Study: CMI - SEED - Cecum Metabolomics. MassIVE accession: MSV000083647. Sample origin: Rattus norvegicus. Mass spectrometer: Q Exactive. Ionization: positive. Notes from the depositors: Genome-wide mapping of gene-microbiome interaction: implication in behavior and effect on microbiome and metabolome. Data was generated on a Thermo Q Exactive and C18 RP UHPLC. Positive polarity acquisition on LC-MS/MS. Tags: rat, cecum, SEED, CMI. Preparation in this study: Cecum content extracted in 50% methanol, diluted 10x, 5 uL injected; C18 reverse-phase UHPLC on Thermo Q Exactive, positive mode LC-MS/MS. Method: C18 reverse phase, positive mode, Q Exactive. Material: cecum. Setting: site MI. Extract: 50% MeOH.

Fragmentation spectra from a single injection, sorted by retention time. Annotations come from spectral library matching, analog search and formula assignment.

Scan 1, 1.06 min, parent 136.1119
MAJOR, >50% at m/z 136.1118 [C9H14N+ precursor].
MINOR, <15% at m/z 72.9372; 76.9330; 91.0540 [C7H7+ loss of C2H7N]; 108.9423; 117.9590; 119.0483; 121.0885 [C8H11N+•].
ID: The ion is C9H14N+. (p = 1.00)

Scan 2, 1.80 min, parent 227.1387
MAJOR, >50% at m/z 157.0605 [C6H9N2O3+ loss of C5H10].
MODERATE, 15-50% at m/z 97.0285 [C5H5O2+ loss of C6H14N2O]; 129.0663 [C5H9N2O2+ loss of C6H10O].
MINOR, <15% at m/z 59.9743; 86.0600 [C4H8NO+ loss of C7H11NO2]; 90.9768; 126.0549 [C6H8NO2+ loss of C5H11NO]; 151.8243.
ID: Ion C11H19N2O3+, likely [M+H]+ of C11H18N2O3; structure open. (p = 0.98).
Chance of each structure for C11H18N2O3 [M+H]+: pentobarbital, CCCC(C)C1(CC)C(=O)NC(=O)NC1=O (30%); 5-ethyl-5-pentan-3-yl-1,3-diazinane-2,4,6-trione, CCC(CC)C1(CC)C(=O)NC(=O)NC1=O (7%); Amobarbital, CCC1(CCC(C)C)C(=O)N=C(O)NC1=O (4%); 5-ethyl-5-(2-methylbutan-2-yl)-1,3-diazinane-2,4,6-trione, CCC(C)(C)C1(CC)C(=O)NC(=O)NC1=O (3%); other (56%)

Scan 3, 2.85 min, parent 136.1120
MAJOR, >50% at m/z 136.1118 [C9H14N+ precursor].
MINOR, <15% at m/z 76.9329; 91.0541 [C7H7+ loss of C2H7N]; 93.0698 [C7H9+ loss of C2H5N]; 119.0488; 121.0882 [C8H11N+•].
ID: The ion is C9H14N+. (p = 1.00)

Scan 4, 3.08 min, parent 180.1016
MAJOR, >50% at m/z 180.1015 [C10H14NO2+ precursor].
MODERATE, 15-50% at m/z 138.0910 [C8H12NO+ loss of C2H2O].
MINOR, <15% at m/z 56.9651; 97.9912; 110.0964 [C7H12N+ loss of C3H2O2]; 116.0018; 116.9718; 120.0805 [C8H10N+ loss of C2H4O2]; 121.0884 [C8H11N+•]; 134.0123; 134.0959 [C9H12N+ loss of CH2O2]; 135.1042; 136.1116 [C9H14N+ loss of CO2]; 139.9872; 140.0680; 162.0910 [C10H12NO+ loss of H2O].
ID: The ion is C10H14NO2+. (p = 0.99)

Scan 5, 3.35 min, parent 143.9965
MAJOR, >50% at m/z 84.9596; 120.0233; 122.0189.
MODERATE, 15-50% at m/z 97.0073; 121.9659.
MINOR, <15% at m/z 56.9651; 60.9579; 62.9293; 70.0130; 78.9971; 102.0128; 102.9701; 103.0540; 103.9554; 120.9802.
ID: No confident match or formula.

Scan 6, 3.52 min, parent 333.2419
MAJOR, >50% at m/z 333.2430 [C21H33O3+ precursor].
MODERATE, 15-50% at m/z 107.0857 [C8H11+]; 135.1169 [C10H15+ loss of C11H18O3]; 269.2270; 297.2228; 315.2317 [C21H31O2+ loss of H2O].
MINOR, <15% at m/z 81.0702 [C6H9+]; 95.0857 [C7H11+]; 105.0704 [C8H9+]; 119.0854 [C9H11+]; 133.1011 [C10H13+]; 145.1010 [C11H13+ loss of C10H20O3]; 147.1167 [C11H15+ loss of C10H18O3]; 149.1333; 159.1170 [C12H15+ loss of C9H18O3]; 160.9900; 161.1330 [C12H17+ loss of C9H16O3]; 175.1490; 213.1633 [C16H21+ loss of C5H12O3]; 257.1915; 276.2170; 287.2375.
ID: The ion is C21H33O3+. (p = 1.00).
Chance of each structure for C21H32O3 [M+H]+: Alfaxalone, CC(=O)C1CCC2C3CCC4CC(O)CCC4(C)C3C(=O)CC12C (25%); CC12CCC(O)CC1CCC1C2=CCC2(C)C(C(=O)CO)CCC12 (15%); CC(=O)C12OC1CC1C3CCC4CC(O)CCC4(C)C3CCC12C (4%); CC12CC3OC3CC1CCC1C2CCC2(C)C(C(=O)CO)CCC12 (3%); other (53%)

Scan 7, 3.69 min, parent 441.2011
MAJOR, >50% at m/z 177.0542 [C10H9O3+ feruloyl acylium].
MODERATE, 15-50% at m/z 145.0278 [C9H5O2+]; 265.1539 [C14H21N2O3+ (*NCCCCNC(=O)C=Cc1ccc(O)c(OC)c1)].
MINOR, <15% at m/z 69.0519; 208.9989; 279.2199.
ID: Diferuloyl putrescine, COc1cc(C=CC(=O)NCCCCNC(=O)C=Cc2ccc(O)c(OC)c2)ccc1O; C24H28N2O6, [M+H]+. No standard was run. Class: Cinnamic acids and derivatives. (p = 0.94).
Chance of each structure for C24H28N2O6 [M+H]+: Diferuloyl putrescine, COc1cc(C=CC(=O)NCCCCNC(=O)C=Cc2ccc(O)c(OC)c2)ccc1O (94%); other (6%)

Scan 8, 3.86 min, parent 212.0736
MAJOR, >50% at m/z 152.0526 [C8H10NS+ loss of C2H4O2]; 212.0736 [C10H14NO2S+ precursor].
MODERATE, 15-50% at m/z 166.0685 [C9H12NS+ loss of CH2O2]; 194.0629 [C10H12NOS+ loss of H2O].
MINOR, <15% at m/z 76.9521; 120.0805 [C8H10N+ loss of C2H4O2S]; 121.0647 [C8H9O+ loss of C2H5NOS]; 179.0942 [C10H13NO2+•].
ID: Ion C10H14NO2S+, likely [M+H]+ of C10H13NO2S; structure open. (p = 0.95)

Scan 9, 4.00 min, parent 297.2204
MAJOR, >50% at m/z 297.2204 [C21H29O+ precursor].
MODERATE, 15-50% at m/z 232.9277; 279.2093 [C21H27+ loss of H2O].
MINOR, <15% at m/z 84.9595; 85.0648 [C5H9O+]; 93.0698 [C7H9+]; 95.0855 [C7H11+]; 131.0856 [C10H11+ loss of C11H18O]; 143.0849 [C11H11+ loss of C10H18O]; 145.1009 [C11H13+ loss of C10H16O]; 157.1012 [C12H13+ loss of C9H16O]; 159.1163 [C12H15+ loss of C9H14O]; 171.1165 [C13H15+ loss of C8H14O]; 173.1324 [C13H17+ loss of C8H12O]; 183.1166 [C14H15+ loss of C7H14O]; 185.1320 [C14H17+ loss of C7H12O]; 197.1320 [C15H17+ loss of C6H12O]; 215.1430 [C15H19O+ loss of C6H10]; 223.1477 [C17H19+ loss of C4H10O]; 239.1788 [C18H23+ loss of C3H6O]; 241.1562; 250.9381.
ID: The ion is C21H29O+. Class: Steroids and steroid derivatives. (p = 0.99).
Chance of each structure: CC(=O)C1CCC2C3=CC=C4C=CCCC4(C)C3CCC12C as [M+H]+ (34%); 7-Dehydropregnenolone, CC(=O)C1CCC2C3=CC=C4CC(O)CCC4(C)C3CCC12C as [M+H-H2O]+ (18%); other (48%)

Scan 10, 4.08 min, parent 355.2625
MAJOR, >50% at m/z 355.2634 [C24H35O2+ precursor].
MODERATE, 15-50% at m/z 81.0700 [C6H9+]; 107.0854 [C8H11+]; 133.1009 [C10H13+]; 145.1009 [C11H13+]; 159.1167 [C12H15+ loss of C12H20O2]; 161.1318 [C12H17+ loss of C12H18O2].
MINOR, <15% at m/z 67.0545 [C5H7+]; 93.0696 [C7H9+]; 95.0855 [C7H11+]; 105.0699 [C8H9+]; 109.1010 [C8H13+]; 119.0857 [C9H11+]; 131.0851 [C10H11+]; 135.1169 [C10H15+]; 147.1165 [C11H15+]; 167.1059 [C10H15O2+ loss of C14H20]; 171.1149; 187.1469 [C14H19+ loss of C10H16O2]; 199.1474 [C15H19+ loss of C9H16O2]; 213.1632 [C16H21+ loss of C8H14O2]; 337.2485.
ID: The ion is C24H35O2+. (p = 1.00)

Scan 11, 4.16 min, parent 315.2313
MAJOR, >50% at m/z 297.2202 [C21H29O+ loss of H2O]; 315.2306 [C21H31O2+ precursor].
MODERATE, 15-50% at m/z 131.0849 [C10H11+ loss of C11H20O2]; 145.1011 [C11H13+ loss of C10H18O2]; 147.1170 [C11H15+ loss of C10H16O2]; 159.1171 [C12H15+ loss of C9H16O2]; 171.1167 [C13H15+ loss of C8H16O2]; 173.1319 [C13H17+ loss of C8H14O2]; 213.1633 [C16H21+ loss of C5H10O2]; 279.2102 [C21H27+ loss of 2 H2O].
MINOR, <15% at m/z 85.0648 [C5H9O+]; 95.0856 [C7H11+]; 107.0851 [C8H11+]; 133.1008 [C10H13+ loss of C11H18O2]; 157.1008 [C12H13+ loss of C9H18O2]; 161.1326 [C12H17+ loss of C9H14O2]; 185.1322 [C14H17+ loss of C7H14O2]; 215.1434 [C15H19O+ loss of C6H12O]; 237.1636 [C18H21+ loss of C3H10O2]; 253.1947 [C19H25+ loss of C2H6O2]; 255.2111 [C19H27+ loss of C2H4O2]; 298.2234.
ID: The ion is C21H31O2+. (p = 1.00).
Chance of each structure for C21H30O2 [M+H]+: CC(=O)C1CCC2=C3CC=C4CC(O)CCC4(C)C3CCC21C (24%); other (76%)

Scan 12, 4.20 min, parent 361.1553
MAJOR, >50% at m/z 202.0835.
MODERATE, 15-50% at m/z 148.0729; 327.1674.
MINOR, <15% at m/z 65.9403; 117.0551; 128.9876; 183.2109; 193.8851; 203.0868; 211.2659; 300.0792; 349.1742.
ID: No annotation.

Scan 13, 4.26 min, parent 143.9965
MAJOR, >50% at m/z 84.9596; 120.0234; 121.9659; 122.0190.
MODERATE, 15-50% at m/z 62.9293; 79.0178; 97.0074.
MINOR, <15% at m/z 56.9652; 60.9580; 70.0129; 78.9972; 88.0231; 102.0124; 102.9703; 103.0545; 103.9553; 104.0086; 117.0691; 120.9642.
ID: Unknown.

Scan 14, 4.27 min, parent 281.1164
MAJOR, >50% at m/z 133.0645 [C9H9O+ loss of C9H8O2].
MODERATE, 15-50% at m/z 263.1059 [C18H15O2+ loss of H2O]; 281.1160 [C18H17O3+ precursor].
MINOR, <15% at m/z 107.0489 [C7H7O+ loss of C11H10O2]; 134.0677; 149.0598 [C9H9O2+ loss of C9H8O]; 245.0942.
ID: The ion is C18H17O3+. (p = 0.98).
Chance of each structure for C18H18O4 [M+H-H2O]+: Enterolactone, O=C1OCC(Cc2cccc(O)c2)C1Cc1cccc(O)c1 (30%); other (70%)

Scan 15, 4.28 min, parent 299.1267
MAJOR, >50% at m/z 107.0490 [C7H7O+ (*Cc1cccc(O)c1)]; 133.0645 [C9H9O+ loss of C9H10O3].
MODERATE, 15-50% at m/z 263.1063 [C18H15O2+ loss of 2 H2O].
MINOR, <15% at m/z 121.0646 [C8H9O+ loss of C10H10O3]; 141.9380; 145.0645 [C10H9O+ loss of C8H10O3]; 149.0600 [C9H9O2+ loss of C9H10O2]; 153.1851; 159.0793 [C11H11O+ loss of C7H8O3]; 177.9059; 216.9867; 235.1111 [C17H15O+ loss of CH2O2 + H2O]; 245.0966 [C18H13O+ loss of 3 H2O]; 268.9392; 281.1157 [C18H17O3+ loss of H2O].
ID: Enterolactone, C18H18O4, [M+H]+, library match (level 2). SMILES O=C1OCC(Cc2cccc(O)c2)C1Cc1cccc(O)c1 Stereochemistry is not determined.

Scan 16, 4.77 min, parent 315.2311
MAJOR, >50% at m/z 315.2310 [C21H31O2+ precursor].
MODERATE, 15-50% at m/z 255.2098 [C19H27+ loss of C2H4O2]; 273.2204 [C19H29O+ loss of C2H2O]; 297.2201 [C21H29O+ loss of H2O].
MINOR, <15% at m/z 81.0698 [C6H9+]; 93.0697 [C7H9+]; 95.0854 [C7H11+]; 107.0852 [C8H11+]; 119.0854 [C9H11+ loss of C12H20O2]; 121.1010 [C9H13+ loss of C12H18O2]; 123.0803 [C8H11O+ loss of C13H20O]; 133.1008 [C10H13+ loss of C11H18O2]; 145.1011 [C11H13+ loss of C10H18O2]; 147.1162 [C11H15+ loss of C10H16O2]; 149.1322 [C11H17+ loss of C10H14O2]; 159.1165 [C12H15+ loss of C9H16O2]; 161.1321 [C12H17+ loss of C9H14O2]; 171.1170 [C13H15+ loss of C8H16O2]; 173.1323 [C13H17+ loss of C8H14O2]; 185.1322 [C14H17+ loss of C7H14O2]; 187.1479 [C14H19+ loss of C7H12O2]; 279.2099 [C21H27+ loss of 2 H2O].
ID: The ion is C21H31O2+. Class: Steroids and steroid derivatives. (p = 1.00)

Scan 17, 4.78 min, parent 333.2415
MAJOR, >50% at m/z 95.0854 [C7H11+]; 121.1009 [C9H13+]; 273.2203 [C19H29O+ loss of C2H4O2]; 297.2203 [C21H29O+ loss of 2 H2O]; 315.2310 [C21H31O2+ loss of H2O]; 333.2411 [C21H33O3+ precursor].
MODERATE, 15-50% at m/z 81.0699 [C6H9+]; 85.0647 [C5H9O+]; 93.0698 [C7H9+]; 107.0854 [C8H11+]; 109.1011 [C8H13+]; 119.0853 [C9H11+]; 133.1008 [C10H13+]; 135.1167 [C10H15+ loss of C11H18O3]; 147.1166 [C11H15+ loss of C10H18O3]; 149.1324 [C11H17+ loss of C10H16O3]; 159.1171 [C12H15+ loss of C9H18O3]; 161.1325 [C12H17+ loss of C9H16O3]; 165.1270 [C11H17O+ loss of C10H16O2]; 173.1326 [C13H17+ loss of C8H16O3]; 255.2105 [C19H27+ loss of C2H6O3]; 269.2262 [C20H29+ loss of CH2O2 + H2O].
ID: Ion C21H33O3+, likely [M+H]+ of C21H32O3; structure open. (p = 0.86).
Chance of each structure for C21H32O3 [M+H]+: Alfaxalone, CC(=O)C1CCC2C3CCC4CC(O)CCC4(C)C3C(=O)CC12C (24%); CC(=O)C1CCC2C3CCC4CCC(O)CC4(C)C3C(=O)CC12C (6%); CC(=O)C1CCC2C3CCC4CCCC(O)C4(C)C3C(=O)CC12C (5%); CC(=O)C1CCC2C3CCC4CC(O)C(=O)CC4(C)C3CCC12C (5%); CC(=O)C1CCC2(C)C(CCC3C4CCC(=O)OC4(C)CCC32)C1 (in silico) (3%); other (57%)

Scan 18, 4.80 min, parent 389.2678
MAJOR, >50% at m/z 353.2469 [C24H33O2+ loss of 2 H2O].
MODERATE, 15-50% at m/z 81.0699 [C6H9+]; 93.0698 [C7H9+]; 95.0853 [C7H11+]; 97.0646 [C6H9O+]; 105.0697 [C8H9+]; 107.0853 [C8H11+]; 119.0852 [C9H11+]; 121.1010 [C9H13+]; 131.0853 [C10H11+]; 133.1006 [C10H13+]; 135.1165 [C10H15+]; 145.1007 [C11H13+]; 157.1008 [C12H13+]; 159.1168 [C12H15+]; 177.1272 [C12H17O+]; 335.2357 [C24H31O+ loss of 3 H2O]; 354.2515; 371.2566 [C24H35O3+ loss of H2O]; 389.2675 [C24H37O4+ precursor].
MINOR, <15% at m/z 147.1160 [C11H15+]; 175.1115 [C12H15O+].
ID: The ion is C24H37O4+. (p = 1.00).
Chance of each structure: CC(CCC(=O)O)C1CCC2C3C(=O)C(O)C4CC(O)CCC4(C)C3CCC12C as [M+H-H2O]+ (30%); 9(11),(5beta)-Cholenic acid-3alpha-ol-12-one, CC(CCC(=O)O)C1CCC2C3CCC4CC(O)CCC4(C)C3=CC(=O)C12C as [M+H]+ (7%); 3beta-Hydroxy-11-oxo-5beta-chol-8-en-24-oic Acid, CC(CCC(=O)O)C1CCC2C3=C(C(=O)CC21C)C1(C)CCC(O)CC1CC3 as [M+H]+ (5%); 3,6-Diketocholanic acid, CC(CCC(=O)O)C1CCC2C3CC(=O)C4CC(=O)CCC4(C)C3CCC12C as [M+H]+ (4%); other (54%)

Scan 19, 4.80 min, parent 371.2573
MAJOR, >50% at m/z 353.2473 [C24H33O2+ loss of H2O]; 371.2575 [C24H35O3+ precursor].
MODERATE, 15-50% at m/z 81.0698 [C6H9+]; 105.0696 [C8H9+]; 107.0853 [C8H11+]; 145.1010 [C11H13+]; 147.1163 [C11H15+]; 157.1011 [C12H13+]; 159.1172 [C12H15+]; 175.1109 [C12H15O+ loss of C12H20O2]; 335.2354 [C24H31O+ loss of 2 H2O].
MINOR, <15% at m/z 95.0855 [C7H11+]; 119.0852 [C9H11+]; 121.1013 [C9H13+]; 131.0849 [C10H11+]; 133.1008 [C10H13+]; 135.1163 [C10H15+]; 197.1320 [C15H17+ loss of C9H18O3]; 211.1470 [C16H19+ loss of C8H16O3]; 225.1644; 317.2249 [C24H29+ loss of 3 H2O]; 354.2502.
ID: The ion is C24H35O3+. (p = 1.00)

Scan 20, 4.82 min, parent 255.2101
MAJOR, >50% at m/z 255.2100 [C19H27+ precursor].
MINOR, <15% at m/z 84.9599; 95.0855 [C7H11+ loss of C12H16]; 105.0692 [C8H9+ loss of C11H18]; 107.0852 [C8H11+ loss of C11H16]; 109.1010 [C8H13+ loss of C11H14]; 119.0850 [C9H11+ loss of C10H16]; 133.1005 [C10H13+ loss of C9H14]; 145.1008 [C11H13+ loss of C8H14]; 147.1166 [C11H15+ loss of C8H12]; 159.1170 [C12H15+ loss of C7H12]; 161.1321 [C12H17+ loss of C7H10]; 171.1165 [C13H15+ loss of C6H12]; 173.1323 [C13H17+ loss of C6H10]; 185.1326 [C14H17+ loss of C5H10]; 195.1379; 199.1478 [C15H19+ loss of C4H8].
ID: The ion is C19H27+. (p = 0.96)

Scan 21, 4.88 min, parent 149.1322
MAJOR, >50% at m/z 93.0697 [C7H9+ loss of C4H8]; 107.0853 [C8H11+ loss of C3H6]; 149.1322 [C11H17+ precursor].
MODERATE, 15-50% at m/z 79.0543 [C6H7+ loss of C5H10]; 81.0698 [C6H9+ loss of C5H8]; 121.1009 [C9H13+ loss of C2H4].
MINOR, <15% at m/z 55.0545 [C4H7+ loss of C7H10]; 67.0543 [C5H7+ loss of C6H10]; 69.0702 [C5H9+ loss of C6H8]; 91.0539 [C7H7+ loss of C4H10]; 94.0730; 95.0852; 105.0695; 121.0281.
ID: The ion is C11H17+. (p = 1.00)

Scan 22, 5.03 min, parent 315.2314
MAJOR, >50% at m/z 315.2311 [C21H31O2+ precursor].
MODERATE, 15-50% at m/z 85.0647 [C5H9O+]; 95.0853 [C7H11+]; 107.0853 [C8H11+]; 119.0852 [C9H11+ loss of C12H20O2]; 147.1164 [C11H15+ loss of C10H16O2]; 255.2102 [C19H27+ loss of C2H4O2]; 297.2203 [C21H29O+ loss of H2O].
MINOR, <15% at m/z 81.0699 [C6H9+]; 105.0697 [C8H9+]; 109.1009 [C8H13+]; 121.1006 [C9H13+ loss of C12H18O2]; 133.1011 [C10H13+ loss of C11H18O2]; 135.1166 [C10H15+ loss of C11H16O2]; 145.1008 [C11H13+ loss of C10H18O2]; 159.1169 [C12H15+ loss of C9H16O2]; 161.1325 [C12H17+ loss of C9H14O2]; 173.1321 [C13H17+ loss of C8H14O2]; 175.1480 [C13H19+ loss of C8H12O2]; 187.1476 [C14H19+ loss of C7H12O2]; 199.1475 [C15H19+ loss of C6H12O2]; 273.2202 [C19H29O+ loss of C2H2O].
ID: The ion is C21H31O2+. (p = 1.00)

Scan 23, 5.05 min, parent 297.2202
MAJOR, >50% at m/z 85.0648 [C5H9O+]; 297.2204 [C21H29O+ precursor].
MODERATE, 15-50% at m/z 223.1481 [C17H19+ loss of C4H10O]; 241.1582 [C17H21O+ loss of C4H8]; 279.2099 [C21H27+ loss of H2O].
MINOR, <15% at m/z 95.0854 [C7H11+]; 107.0853 [C8H11+ loss of C13H18O]; 121.1012 [C9H13+ loss of C12H16O]; 145.1007 [C11H13+ loss of C10H16O]; 157.1011 [C12H13+ loss of C9H16O]; 159.1163 [C12H15+ loss of C9H14O]; 169.1008 [C13H13+ loss of C8H16O]; 171.1164 [C13H15+ loss of C8H14O]; 173.1324 [C13H17+ loss of C8H12O]; 183.1165 [C14H15+ loss of C7H14O]; 185.1321 [C14H17+ loss of C7H12O]; 189.1268 [C13H17O+ loss of C8H12]; 197.1322 [C15H17+ loss of C6H12O]; 209.1324 [C16H17+ loss of C5H12O]; 227.1429 [C16H19O+ loss of C5H10]; 232.9278; 253.1944 [C19H25+ loss of C2H4O].
ID: The ion is C21H29O+. (p = 0.96)

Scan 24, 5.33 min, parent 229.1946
MAJOR, >50% at m/z 229.1946 [C17H25+ precursor].
MINOR, <15% at m/z 95.0854 [C7H11+ loss of C10H14]; 99.0570; 105.0700 [C8H9+ loss of C9H16]; 107.0856 [C8H11+ loss of C9H14]; 119.0855 [C9H11+ loss of C8H14]; 121.1012 [C9H13+ loss of C8H12]; 133.1010 [C10H13+ loss of C7H12]; 135.1166 [C10H15+ loss of C7H10]; 138.9113; 145.1009 [C11H13+ loss of C6H12]; 147.1166 [C11H15+ loss of C6H10]; 159.1158 [C12H15+ loss of C5H10]; 173.1321 [C13H17+ loss of C4H8].
ID: The ion is C17H25+. (p = 0.99)

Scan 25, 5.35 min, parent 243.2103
MAJOR, >50% at m/z 243.2105 [C18H27+ precursor].
MODERATE, 15-50% at m/z 95.0854 [C7H11+ loss of C11H16]; 147.1163 [C11H15+ loss of C7H12].
MINOR, <15% at m/z 81.0700 [C6H9+ loss of C12H18]; 93.0697 [C7H9+ loss of C11H18]; 107.0859 [C8H11+ loss of C10H16]; 109.1012 [C8H13+ loss of C10H14]; 112.9603; 119.0853 [C9H11+ loss of C9H16]; 121.1011 [C9H13+ loss of C9H14]; 133.1008 [C10H13+ loss of C8H14]; 135.1167 [C10H15+ loss of C8H12]; 145.1010 [C11H13+ loss of C7H14]; 149.1324 [C11H17+ loss of C7H10]; 159.1167 [C12H15+ loss of C6H12]; 161.1324 [C12H17+ loss of C6H10]; 173.1329 [C13H17+ loss of C5H10]; 183.1176; 187.1472 [C14H19+ loss of C4H8]; 201.1629 [C15H21+ loss of C3H6]; 213.9900; 225.1638.
ID: The ion is C18H27+. (p = 1.00)
